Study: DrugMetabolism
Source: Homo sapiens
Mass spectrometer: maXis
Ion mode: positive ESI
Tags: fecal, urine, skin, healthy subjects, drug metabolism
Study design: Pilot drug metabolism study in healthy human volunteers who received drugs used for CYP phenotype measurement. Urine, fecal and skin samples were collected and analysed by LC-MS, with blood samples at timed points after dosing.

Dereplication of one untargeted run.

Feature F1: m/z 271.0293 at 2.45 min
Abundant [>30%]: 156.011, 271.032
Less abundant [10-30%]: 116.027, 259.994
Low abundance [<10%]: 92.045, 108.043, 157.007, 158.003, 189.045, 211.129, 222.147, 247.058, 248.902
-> [M+H]+ of C9H10N4O2S2: sulfamethizole, Cc1nnc(NS(=O)(=O)c2ccc(N)cc2)s1. Likely class: Benzene and substituted derivatives. Confidence 0.90.
Peaks: m/z 116.027 C3H6N3S+ | m/z 156.011 C6H6NO2S+ (piece *S(=O)(=O)c1ccc(N)cc1) | m/z 157.007 C5H5N2O2S+ | m/z 189.045 C5H9N4O2S+ (loss of C4H2S) | m/z 271.032 C9H11N4O2S2+ (precursor)
Candidates for C9H10N4O2S2 [M+H]+, with the chance of each: sulfamethizole, Cc1nnc(NS(=O)(=O)c2ccc(N)cc2)s1, p=90% | other, p=10%

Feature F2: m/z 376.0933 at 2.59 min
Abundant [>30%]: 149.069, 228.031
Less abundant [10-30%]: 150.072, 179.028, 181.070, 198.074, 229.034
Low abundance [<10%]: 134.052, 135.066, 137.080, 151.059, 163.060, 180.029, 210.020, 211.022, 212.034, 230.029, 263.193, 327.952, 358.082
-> C17H17N3O5S, [M+H]+, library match (level 2). SMILES COc1ccc2[nH]c(S(=O)Cc3ncc(C(=O)O)c(OC)c3C)nc2c1.
Peaks: m/z 149.069 C8H9N2O+ (piece *c1nc2cc(OC)ccc2[nH]1) | m/z 163.060 C6H11O5+ | m/z 179.028 C8H7N2OS+ | m/z 198.074 C9H12NO4+ | m/z 210.020 C9H8NO3S+ | m/z 228.031 C9H10NO4S+ (piece *S(=O)Cc1ncc(C(=O)O)c(OC)c1C) | m/z 358.082 C17H16N3O4S+ (loss of H2O)

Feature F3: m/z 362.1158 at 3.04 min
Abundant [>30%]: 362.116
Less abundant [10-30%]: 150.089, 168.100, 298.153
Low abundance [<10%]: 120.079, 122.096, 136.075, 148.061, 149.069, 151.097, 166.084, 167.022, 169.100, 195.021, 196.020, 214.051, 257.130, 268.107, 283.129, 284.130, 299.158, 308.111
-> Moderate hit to Omeprazole sulfone, c12ccc(OC)cc1nc(S(=O)(=O)Cc1ncc(C)c(OC)c1C)[nH]2; C17H19N3O4S as [M+H]+. The formula is firmer than the structure. Class: Benzimidazoles.
Peaks: m/z 120.079 C8H10N+ | m/z 122.096 C8H12N+ | m/z 136.075 C8H10NO+ | m/z 149.069 C8H9N2O+ | m/z 150.089 C9H12NO+ | m/z 168.100 C9H14NO2+ | m/z 169.100 C13H13+ | m/z 298.153 C17H20N3O2+ (loss of O2S) | m/z 362.116 C17H20N3O4S+ (precursor)

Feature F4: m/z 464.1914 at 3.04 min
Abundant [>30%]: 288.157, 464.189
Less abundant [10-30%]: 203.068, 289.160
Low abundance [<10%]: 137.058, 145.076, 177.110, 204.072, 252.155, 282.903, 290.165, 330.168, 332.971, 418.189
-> Ion C23H30NO9+, likely [M+H]+ of C23H29NO9; structure open. Likely class: Organooxygen compounds. Confidence 0.94.
Peaks: m/z 203.068 C12H11O3+ | m/z 288.157 C17H22NO3+ | m/z 464.189 C23H30NO9+ (precursor)
Candidates for C23H29NO9 [M+H]+, with the chance of each: COc1cc(C=CC=CC(=O)N2CCCCC2)ccc1OC1OC(C(=O)O)C(O)C(O)C1O (in silico), p=20% | other, p=80%

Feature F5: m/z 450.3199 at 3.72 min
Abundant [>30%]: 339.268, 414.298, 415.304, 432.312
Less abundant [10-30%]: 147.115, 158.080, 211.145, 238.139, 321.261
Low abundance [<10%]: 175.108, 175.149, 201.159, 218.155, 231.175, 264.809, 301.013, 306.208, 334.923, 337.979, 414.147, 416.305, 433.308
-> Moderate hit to Glycoursodeoxycholic acid, CC(CCC(=O)NCC(=O)O)C1CCC2C3C(O)CC4CC(O)CCC4(C)C3CCC12C; C26H43NO5 as [M+H]+. The formula is firmer than the structure.
Peaks: m/z 147.115 C11H15+ | m/z 158.080 C7H12NO3+ | m/z 211.145 C16H19+ | m/z 321.261 C17H37O5+ | m/z 339.268 C24H35O+ | m/z 414.298 C26H40NO3+ (loss of 2 H2O) | m/z 432.312 C26H42NO4+ (loss of H2O)

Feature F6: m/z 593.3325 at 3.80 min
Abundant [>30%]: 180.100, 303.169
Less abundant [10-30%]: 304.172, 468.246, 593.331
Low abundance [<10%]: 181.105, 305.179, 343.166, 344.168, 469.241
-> Ion C33H45N4O6+, likely [M+H]+ of C33H44N4O6; structure open. Likely class: Tetrapyrroles and derivatives. Confidence 0.97.
Peaks: m/z 180.100 C10H14NO2+ | m/z 303.169 C17H23N2O3+ | m/z 305.179 C12H25N4O5+ | m/z 468.246 C26H34N3O5+ | m/z 593.331 C33H45N4O6+ (precursor)
Candidates for C33H44N4O6 [M+H]+, with the chance of each: Urobilinogen, CCC1=C(C)C(Cc2[nH]c(Cc3[nH]c(CC4NC(=O)C(C)=C4CC)c(C)c3CCC(=O)O)c(CCC(=O)O)c2C)NC1=O, p=47% | CCC1=C(C)C(Cc2[nH]c(Cc3[nH]c(CC4NC(=O)C(CC)=C4C)c(C)c3CCC(=O)O)c(CCC(=O)O)c2C)NC1=O, p=14% | other, p=39%

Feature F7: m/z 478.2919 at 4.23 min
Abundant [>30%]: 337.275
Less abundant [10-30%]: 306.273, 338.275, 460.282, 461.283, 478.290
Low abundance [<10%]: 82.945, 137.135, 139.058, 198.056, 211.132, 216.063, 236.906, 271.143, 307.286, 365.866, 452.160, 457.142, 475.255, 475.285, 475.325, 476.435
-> Level 3: LPE 18:2 | C23H44NO7P | [M+H]+. Double-bond position and branching are not determined.
Peaks: m/z 198.056 C12H8NO2+ | m/z 211.132 C12H19O3+ | m/z 271.143 C14H24O3P+ | m/z 337.275 C21H37O3+ | m/z 460.282 C23H43NO6P+ (loss of H2O) | m/z 478.290 C23H45NO7P+ (precursor)

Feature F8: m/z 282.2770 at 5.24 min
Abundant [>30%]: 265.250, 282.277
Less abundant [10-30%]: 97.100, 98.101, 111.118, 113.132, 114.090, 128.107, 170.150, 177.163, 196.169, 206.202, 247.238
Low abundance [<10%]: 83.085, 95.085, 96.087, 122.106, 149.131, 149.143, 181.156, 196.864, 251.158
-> Composition C18H36NO+; not identified further. Confidence 0.93.
Peaks: m/z 83.085 C6H11+ | m/z 95.085 C7H11+ | m/z 97.100 C7H13+ | m/z 113.132 C8H17+ | m/z 114.090 C6H12NO+ | m/z 128.107 C7H14NO+ | m/z 149.131 C11H17+ | m/z 181.156 C12H21O+ | m/z 196.169 C12H22NO+ (loss of C6H14) | m/z 265.250 C18H33O+ (loss of NH3) | m/z 282.277 C18H36NO+ (precursor)

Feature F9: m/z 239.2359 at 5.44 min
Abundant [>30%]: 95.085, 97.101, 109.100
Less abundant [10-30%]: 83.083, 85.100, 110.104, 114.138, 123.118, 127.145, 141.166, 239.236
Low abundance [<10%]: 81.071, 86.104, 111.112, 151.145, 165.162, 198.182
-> Composition C16H31O+; not identified further. Confidence 1.00.
Peaks: m/z 81.071 C6H9+ | m/z 85.100 C6H13+ | m/z 95.085 C7H11+ | m/z 97.101 C7H13+ | m/z 109.100 C8H13+ | m/z 123.118 C9H15+ | m/z 165.162 C12H21+ (loss of C4H10O) | m/z 239.236 C16H31O+ (precursor)
Candidates for C16H32O2 [M+H-H2O]+, with the chance of each: Palmitic acid, CCCCCCCCCCCCCCCC(=O)O, p=24% | CCCCCCCCCCC(=O)CC(O)CCC (in silico), p=5% | 5-hydroxyhexadecan-7-one, CCCCCCCCCC(=O)CC(O)CCCC, p=3% | other, p=68%

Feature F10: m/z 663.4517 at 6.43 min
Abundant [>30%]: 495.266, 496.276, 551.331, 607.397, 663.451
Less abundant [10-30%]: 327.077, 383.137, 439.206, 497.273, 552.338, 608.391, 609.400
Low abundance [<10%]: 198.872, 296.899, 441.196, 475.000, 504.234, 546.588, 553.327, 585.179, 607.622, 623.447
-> Level 3: C42H63O4P | [M+H]+ | Tris(2,4-di-tert-butylphenyl)phosphate or isomer | c1(C(C)(C)C)ccc(OP(=O)(Oc2ccc(C(C)(C)C)cc2C(C)(C)C)Oc2ccc(C(C)(C)C)cc2C(C)(C)C)c(C(C)(C)C)c1. Belongs to Organic acids and derivatives > Organic phosphoric acids and derivatives.
Peaks: m/z 383.137 C22H24O4P+ | m/z 495.266 C30H40O4P+ | m/z 551.331 C34H48O4P+ | m/z 609.400 C38H58O4P+ (loss of C4H6) | m/z 663.451 C42H64O4P+ (precursor)
